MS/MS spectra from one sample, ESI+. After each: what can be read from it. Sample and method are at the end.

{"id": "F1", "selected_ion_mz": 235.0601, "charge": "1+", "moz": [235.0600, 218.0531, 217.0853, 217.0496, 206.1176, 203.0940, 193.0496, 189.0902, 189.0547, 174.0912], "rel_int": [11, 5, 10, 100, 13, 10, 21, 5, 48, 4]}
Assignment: C12H11O5+; most likely C12H10O5 as [M+H]+. No structure assigned. (p = 0.90). Observed at 2.2 min.
Peaks: 189.0547 = C11H9O3+ | 193.0496 = C10H9O4+ | 217.0496 = C12H9O4+ | 235.0600 = C12H11O5+ (precursor)
Chance of each structure for C12H10O5 [M+H]+: Cc1cc(=O)c2c(CC(=O)O)cc(O)cc2o1, p=0.12 | Anhydrobrazilic Acid, COc1ccc2c(=O)c(CC(=O)O)coc2c1, p=0.08 | 6-acetyl-5,7-dihydroxy-2-methylchromen-4-one, CC(=O)c1c(O)cc2oc(C)cc(=O)c2c1O, p=0.04 | none of these, p=0.76

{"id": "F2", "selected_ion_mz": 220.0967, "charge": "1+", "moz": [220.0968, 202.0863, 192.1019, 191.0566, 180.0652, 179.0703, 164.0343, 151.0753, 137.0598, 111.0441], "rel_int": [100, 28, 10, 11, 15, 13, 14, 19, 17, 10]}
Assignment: Ion formula C12H14NO3+; adduct and structure open. (p = 0.99). Observed at 1.8 min.
Peaks: 111.0441 = C6H7O2+ | 137.0598 = C8H9O2+ | 151.0753 = C9H11O2+ | 164.0343 = C8H6NO3+ | 179.0703 = C10H11O3+ | 180.0652 = C9H10NO3+ | 192.1019 = C11H14NO2+ | 202.0863 = C12H12NO2+ | 220.0968 = C12H14NO3+ (precursor)

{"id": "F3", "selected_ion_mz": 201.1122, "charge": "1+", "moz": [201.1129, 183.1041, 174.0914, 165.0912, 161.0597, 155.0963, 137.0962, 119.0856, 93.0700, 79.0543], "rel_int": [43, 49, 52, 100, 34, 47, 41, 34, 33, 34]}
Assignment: Ion formula C10H17O4+; adduct and structure open. (p = 0.98). Observed at 1.8 min.
Peaks: 79.0543 = C6H7+ | 93.0700 = C7H9+ | 119.0856 = C9H11+ | 137.0962 = C9H13O+ | 165.0912 = C10H13O2+ | 201.1129 = C10H17O4+ (precursor)
Chance of each structure for C10H16O4 [M+H]+: Isopatriscabrol, CC1C(=O)OCC2C1CC(O)C2(C)O, p=0.06 | none of these, p=0.94

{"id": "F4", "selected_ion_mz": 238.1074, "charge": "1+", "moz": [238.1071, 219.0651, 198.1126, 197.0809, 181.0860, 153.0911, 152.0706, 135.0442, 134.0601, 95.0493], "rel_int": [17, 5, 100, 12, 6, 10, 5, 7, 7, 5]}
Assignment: Ion formula C12H16NO4+; adduct and structure open. (p = 0.98). Observed at 1.9 min.
Peaks: 95.0493 = C6H7O+ | 134.0601 = C8H8NO+ | 135.0442 = C8H7O2+ | 152.0706 = C8H10NO2+ | 153.0911 = C9H13O2+ | 181.0860 = C10H13O3+ | 197.0809 = C10H13O4+ | 238.1071 = C12H16NO4+ (precursor)

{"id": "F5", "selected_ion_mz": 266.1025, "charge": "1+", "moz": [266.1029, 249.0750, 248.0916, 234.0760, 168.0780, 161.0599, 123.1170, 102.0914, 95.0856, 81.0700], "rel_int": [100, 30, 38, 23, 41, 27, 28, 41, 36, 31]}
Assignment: Ion formula C13H16NO5+; adduct and structure open. (p = 0.95). Observed at 2.3 min.
Peaks: 81.0700 = C6H9+ | 95.0856 = C7H11+ | 102.0914 = C5H12NO+ | 161.0599 = C10H9O2+ | 168.0780 = C9H12O3+• | 234.0760 = C12H12NO4+ | 248.0916 = C13H14NO4+ | 249.0750 = C13H13O5+ | 266.1029 = C13H16NO5+ (precursor)

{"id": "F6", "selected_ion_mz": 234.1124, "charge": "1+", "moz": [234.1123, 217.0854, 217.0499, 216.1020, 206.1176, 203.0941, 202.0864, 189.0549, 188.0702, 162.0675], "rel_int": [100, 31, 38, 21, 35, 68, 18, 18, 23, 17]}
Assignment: Ion formula C13H16NO3+; adduct and structure open. (p = 0.97). Observed at 2.1 min.
Peaks: 162.0675 = C10H10O2+• | 188.0702 = C11H10NO2+ | 189.0549 = C11H9O3+ | 202.0864 = C12H12NO2+ | 203.0941 = C12H13NO2+• | 206.1176 = C12H16NO2+ | 216.1020 = C13H14NO2+ | 217.0854 = C13H13O3+ | 234.1123 = C13H16NO3+ (precursor)

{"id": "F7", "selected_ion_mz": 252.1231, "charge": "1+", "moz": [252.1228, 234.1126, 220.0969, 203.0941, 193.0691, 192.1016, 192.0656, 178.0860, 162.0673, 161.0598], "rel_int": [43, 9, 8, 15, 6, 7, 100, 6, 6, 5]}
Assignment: Ion formula C13H18NO4+; adduct and structure open. (p = 0.99). Observed at 1.7 min.
Peaks: 161.0598 = C10H9O2+ | 178.0860 = C10H12NO2+ | 192.0656 = C10H10NO3+ | 192.1016 = C11H14NO2+ | 203.0941 = C12H13NO2+• | 220.0969 = C12H14NO3+ | 234.1126 = C13H16NO3+ | 252.1228 = C13H18NO4+ (precursor)

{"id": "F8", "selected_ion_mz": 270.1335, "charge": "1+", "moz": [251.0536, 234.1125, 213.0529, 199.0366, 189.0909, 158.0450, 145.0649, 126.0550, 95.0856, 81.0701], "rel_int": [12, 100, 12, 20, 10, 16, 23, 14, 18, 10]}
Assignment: C13H20NO5+; most likely C13H19NO5 as [M+H]+. No structure assigned. (p = 0.88). Observed at 1.7 min.
Peaks: 81.0701 = C6H9+ | 95.0856 = C7H11+ | 126.0550 = C6H8NO2+ | 145.0649 = C10H9O+ | 158.0450 = C6H8NO4+ | 189.0909 = C12H13O2+ | 234.1125 = C13H16NO3+

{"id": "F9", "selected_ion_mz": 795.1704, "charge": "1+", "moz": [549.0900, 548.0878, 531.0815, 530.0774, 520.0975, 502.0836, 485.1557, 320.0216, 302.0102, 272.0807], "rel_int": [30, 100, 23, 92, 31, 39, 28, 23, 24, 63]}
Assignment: Not annotated. Observed at 2.2 min.

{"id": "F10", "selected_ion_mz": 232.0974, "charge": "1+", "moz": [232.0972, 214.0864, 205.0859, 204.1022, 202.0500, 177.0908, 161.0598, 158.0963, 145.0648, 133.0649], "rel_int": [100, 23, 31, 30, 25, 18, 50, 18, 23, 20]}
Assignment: Ion formula probably C13H14NO3+. (p = 0.61). Observed at 1.7 min.
Peaks: 133.0649 = C9H9O+ | 145.0648 = C10H9O+ | 158.0963 = C11H12N+ | 161.0598 = C10H9O2+ | 177.0908 = C11H13O2+ | 202.0500 = C11H8NO3+ | 204.1022 = C12H14NO2+ | 205.0859 = C12H13O3+ | 214.0864 = C13H12NO2+ | 232.0972 = C13H14NO3+ (precursor)

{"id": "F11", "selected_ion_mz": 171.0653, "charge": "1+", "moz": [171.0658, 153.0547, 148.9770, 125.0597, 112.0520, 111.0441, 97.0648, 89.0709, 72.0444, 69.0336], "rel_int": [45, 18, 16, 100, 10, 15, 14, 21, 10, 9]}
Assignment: C8H11O4+; most likely C8H10O4 as [M+H]+. No structure assigned. (p = 0.99). Observed at 2.4 min.
Peaks: 69.0336 = C4H5O+ | 97.0648 = C6H9O+ | 111.0441 = C6H7O2+ | 125.0597 = C7H9O2+ | 153.0547 = C8H9O3+ | 171.0658 = C8H11O4+ (precursor)
Chance of each structure for C8H10O4 [M+H]+: Penicillic acid, C=C(C)C(=O)C(=CC(=O)O)OC, p=0.15 | 5-hydroxy-4-methoxy-5-prop-1-en-2-ylfuran-2-one, C=C(C)C1(O)OC(=O)C=C1OC, p=0.06 | none of these, p=0.79

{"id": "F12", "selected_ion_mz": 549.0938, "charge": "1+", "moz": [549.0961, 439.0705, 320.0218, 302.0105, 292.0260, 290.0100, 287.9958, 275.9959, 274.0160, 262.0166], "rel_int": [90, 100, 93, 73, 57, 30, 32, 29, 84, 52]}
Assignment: Unassigned. Observed at 1.9 min.

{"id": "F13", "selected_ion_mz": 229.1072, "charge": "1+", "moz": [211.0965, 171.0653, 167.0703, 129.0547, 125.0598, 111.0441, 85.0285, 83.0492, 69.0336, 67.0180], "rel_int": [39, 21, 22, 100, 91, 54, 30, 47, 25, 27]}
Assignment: Ion formula C11H17O5+; adduct and structure open. (p = 0.97). Observed at 1.9 min.
Peaks: 67.0180 = C4H3O+ | 69.0336 = C4H5O+ | 83.0492 = C5H7O+ | 85.0285 = C4H5O2+ | 111.0441 = C6H7O2+ | 125.0598 = C7H9O2+ | 129.0547 = C6H9O3+ | 167.0703 = C9H11O3+ | 171.0653 = C8H11O4+ | 211.0965 = C11H15O4+

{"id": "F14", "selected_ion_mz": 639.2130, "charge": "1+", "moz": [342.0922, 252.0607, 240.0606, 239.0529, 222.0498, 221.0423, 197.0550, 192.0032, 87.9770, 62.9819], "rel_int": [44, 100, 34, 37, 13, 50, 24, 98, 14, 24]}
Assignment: Unassigned. Observed at 2.1 min.

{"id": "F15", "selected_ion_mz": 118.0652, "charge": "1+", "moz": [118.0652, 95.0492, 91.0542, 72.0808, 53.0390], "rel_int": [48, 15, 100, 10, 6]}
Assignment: Ion formula C8H8N+; adduct and structure open. (p = 1.00). Observed at 2.2 min.
Peaks: 53.0390 = C4H5+ | 91.0542 = C7H7+ | 118.0652 = C8H8N+ (precursor)

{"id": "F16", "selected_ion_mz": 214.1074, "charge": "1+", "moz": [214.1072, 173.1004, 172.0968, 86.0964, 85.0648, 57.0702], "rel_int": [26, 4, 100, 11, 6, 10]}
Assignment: C10H16NO4+; most likely C10H15NO4 as [M+H]+. No structure assigned. (p = 0.78). Observed at 1.8 min.
Peaks: 57.0702 = C4H9+ | 85.0648 = C5H9O+ | 86.0964 = C5H12N+ | 172.0968 = C8H14NO3+ | 214.1072 = C10H16NO4+ (precursor)

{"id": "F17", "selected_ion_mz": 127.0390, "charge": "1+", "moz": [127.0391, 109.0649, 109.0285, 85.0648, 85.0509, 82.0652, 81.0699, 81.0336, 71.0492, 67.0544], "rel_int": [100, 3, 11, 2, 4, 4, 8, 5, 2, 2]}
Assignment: Ion formula C6H7O3+; adduct and structure open. (p = 1.00). Observed at 1.8 min.
Peaks: 71.0492 = C4H7O+ | 81.0336 = C5H5O+ | 109.0285 = C6H5O2+ | 127.0391 = C6H7O3+ (precursor)

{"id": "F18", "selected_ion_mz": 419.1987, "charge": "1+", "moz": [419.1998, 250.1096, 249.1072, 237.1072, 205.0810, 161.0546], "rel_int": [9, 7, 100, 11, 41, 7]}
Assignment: Not annotated. Observed at 2.2 min.

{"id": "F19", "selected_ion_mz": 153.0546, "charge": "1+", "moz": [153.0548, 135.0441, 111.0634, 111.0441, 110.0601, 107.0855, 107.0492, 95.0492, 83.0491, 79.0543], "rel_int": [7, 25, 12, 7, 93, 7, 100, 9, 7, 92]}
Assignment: C8H9O3+; most likely C8H8O3 as [M+H]+. No structure assigned. (p = 0.95). Observed at 2.0 min.
Peaks: 79.0543 = C6H7+ | 83.0491 = C5H7O+ | 95.0492 = C6H7O+ | 107.0492 = C7H7O+ | 111.0441 = C6H7O2+ | 135.0441 = C8H7O2+ | 153.0548 = C8H9O3+ (precursor)
Chance of each structure for C8H8O3 [M+H]+: 6,8a-dihydro-4aH-pyrano[3,2-b]pyran-2-one, O=C1C=CC2OCC=CC2O1, p=0.06 | CC1OC1C=C1C=CC(=O)O1 (in silico), p=0.06 | 5-[(E)-4-hydroxybut-2-enylidene]furan-2-one, O=C1C=CC(=CC=CCO)O1, p=0.03 | none of these, p=0.85

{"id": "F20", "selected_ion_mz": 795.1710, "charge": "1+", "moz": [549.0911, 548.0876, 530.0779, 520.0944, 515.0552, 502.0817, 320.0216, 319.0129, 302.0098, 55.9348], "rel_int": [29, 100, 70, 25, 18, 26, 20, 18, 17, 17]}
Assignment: No confident match or formula. Observed at 2.0 min.

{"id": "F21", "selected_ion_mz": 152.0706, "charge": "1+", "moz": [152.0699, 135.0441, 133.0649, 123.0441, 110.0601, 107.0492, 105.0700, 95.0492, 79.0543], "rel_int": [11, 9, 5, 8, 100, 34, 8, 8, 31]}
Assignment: Ion formula C8H10NO2+; adduct and structure open. (p = 1.00). Observed at 2.1 min.
Peaks: 79.0543 = C6H7+ | 95.0492 = C6H7O+ | 107.0492 = C7H7O+ | 110.0601 = C6H8NO+ | 123.0441 = C7H7O2+ | 135.0441 = C8H7O2+ | 152.0699 = C8H10NO2+ (precursor)

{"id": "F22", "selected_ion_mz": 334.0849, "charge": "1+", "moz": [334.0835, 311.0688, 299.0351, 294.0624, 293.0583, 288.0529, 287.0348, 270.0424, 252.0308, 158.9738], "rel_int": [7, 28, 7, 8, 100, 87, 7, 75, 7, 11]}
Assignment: No confident match or formula. Observed at 1.8 min.

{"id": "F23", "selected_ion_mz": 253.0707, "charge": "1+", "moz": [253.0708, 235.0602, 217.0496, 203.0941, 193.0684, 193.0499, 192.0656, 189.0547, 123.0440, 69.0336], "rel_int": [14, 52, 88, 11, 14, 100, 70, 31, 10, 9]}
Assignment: C12H13O6+; most likely C12H12O6 as [M+H]+. No structure assigned. (p = 0.98). Observed at 2.3 min.
Peaks: 69.0336 = C4H5O+ | 123.0440 = C7H7O2+ | 189.0547 = C11H9O3+ | 193.0499 = C10H9O4+ | 217.0496 = C12H9O4+ | 235.0602 = C12H11O5+ | 253.0708 = C12H13O6+ (precursor)

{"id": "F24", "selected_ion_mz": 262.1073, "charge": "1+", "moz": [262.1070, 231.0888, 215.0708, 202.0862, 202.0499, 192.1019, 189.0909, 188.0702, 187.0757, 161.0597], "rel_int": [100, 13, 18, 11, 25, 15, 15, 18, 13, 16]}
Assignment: Ion formula C14H16NO4+; adduct and structure open. (p = 0.98). Observed at 2.0 min.
Peaks: 161.0597 = C10H9O2+ | 187.0757 = C12H11O2+ | 188.0702 = C11H10NO2+ | 189.0909 = C12H13O2+ | 192.1019 = C11H14NO2+ | 202.0499 = C11H8NO3+ | 202.0862 = C12H12NO2+ | 215.0708 = C13H11O3+ | 231.0888 = C13H13NO3+• | 262.1070 = C14H16NO4+ (precursor)

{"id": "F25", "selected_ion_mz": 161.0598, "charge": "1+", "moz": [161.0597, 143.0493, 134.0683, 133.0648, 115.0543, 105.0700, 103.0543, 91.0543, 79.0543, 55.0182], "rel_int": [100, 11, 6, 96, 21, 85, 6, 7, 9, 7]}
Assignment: Ion formula C10H9O2+; adduct and structure open. (p = 1.00). Observed at 2.4 min.
Peaks: 55.0182 = C3H3O+ | 79.0543 = C6H7+ | 91.0543 = C7H7+ | 103.0543 = C8H7+ | 105.0700 = C8H9+ | 115.0543 = C9H7+ | 133.0648 = C9H9O+ | 143.0493 = C10H7O+ | 161.0597 = C10H9O2+ (precursor)

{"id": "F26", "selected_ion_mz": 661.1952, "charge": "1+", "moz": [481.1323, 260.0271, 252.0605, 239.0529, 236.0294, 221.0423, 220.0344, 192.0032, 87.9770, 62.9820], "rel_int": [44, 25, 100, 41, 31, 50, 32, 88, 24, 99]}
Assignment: No annotation. Observed at 2.1 min.

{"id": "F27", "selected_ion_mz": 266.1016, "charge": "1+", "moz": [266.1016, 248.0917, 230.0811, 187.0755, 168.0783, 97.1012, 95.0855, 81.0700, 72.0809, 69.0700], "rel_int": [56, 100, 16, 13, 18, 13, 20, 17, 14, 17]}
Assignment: Ion formula probably C13H16NO5+. (p = 0.63). Observed at 1.6 min.
Peaks: 69.0700 = C5H9+ | 72.0809 = C4H10N+ | 81.0700 = C6H9+ | 95.0855 = C7H11+ | 97.1012 = C7H13+ | 168.0783 = C9H12O3+• | 187.0755 = C12H11O2+ | 230.0811 = C13H12NO3+ | 248.0917 = C13H14NO4+ | 266.1016 = C13H16NO5+ (precursor)

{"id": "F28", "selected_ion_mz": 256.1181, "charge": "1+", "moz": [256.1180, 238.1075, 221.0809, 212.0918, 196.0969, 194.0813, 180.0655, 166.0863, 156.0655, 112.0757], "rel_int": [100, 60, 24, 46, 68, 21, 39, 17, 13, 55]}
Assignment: Ion formula C12H18NO5+; adduct and structure open. (p = 1.00). Observed at 2.3 min.
Peaks: 112.0757 = C6H10NO+ | 156.0655 = C7H10NO3+ | 166.0863 = C9H12NO2+ | 180.0655 = C9H10NO3+ | 194.0813 = C10H12NO3+ | 196.0969 = C10H14NO3+ | 212.0918 = C10H14NO4+ | 221.0809 = C12H13O4+ | 238.1075 = C12H16NO4+ | 256.1180 = C12H18NO5+ (precursor)

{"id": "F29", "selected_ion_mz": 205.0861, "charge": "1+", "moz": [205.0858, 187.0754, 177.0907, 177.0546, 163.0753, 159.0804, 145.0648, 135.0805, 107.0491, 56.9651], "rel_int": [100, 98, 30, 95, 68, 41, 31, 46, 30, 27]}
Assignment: Ion formula C12H13O3+; adduct and structure open. (p = 1.00). Observed at 2.0 min.
Peaks: 107.0491 = C7H7O+ | 135.0805 = C9H11O+ | 145.0648 = C10H9O+ | 159.0804 = C11H11O+ | 163.0753 = C10H11O2+ | 177.0546 = C10H9O3+ | 177.0907 = C11H13O2+ | 187.0754 = C12H11O2+ | 205.0858 = C12H13O3+ (precursor)

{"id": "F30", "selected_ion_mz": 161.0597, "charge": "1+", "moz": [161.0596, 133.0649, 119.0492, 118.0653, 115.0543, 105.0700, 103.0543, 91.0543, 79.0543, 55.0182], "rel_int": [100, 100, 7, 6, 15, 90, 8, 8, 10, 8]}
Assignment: Ion formula C10H9O2+; adduct and structure open. (p = 1.00). Observed at 1.9 min.
Peaks: 55.0182 = C3H3O+ | 79.0543 = C6H7+ | 91.0543 = C7H7+ | 103.0543 = C8H7+ | 105.0700 = C8H9+ | 115.0543 = C9H7+ | 119.0492 = C8H7O+ | 133.0649 = C9H9O+ | 161.0596 = C10H9O2+ (precursor)

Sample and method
Organism: Alternaria
Instrument: Q Exactive
Study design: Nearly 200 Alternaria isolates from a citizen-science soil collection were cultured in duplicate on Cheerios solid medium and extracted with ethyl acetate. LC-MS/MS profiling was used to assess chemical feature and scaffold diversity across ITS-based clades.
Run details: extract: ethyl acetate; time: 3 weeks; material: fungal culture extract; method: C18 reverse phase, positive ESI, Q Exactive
Data set: Chemical and Genetic Fungal Diversity
MassIVE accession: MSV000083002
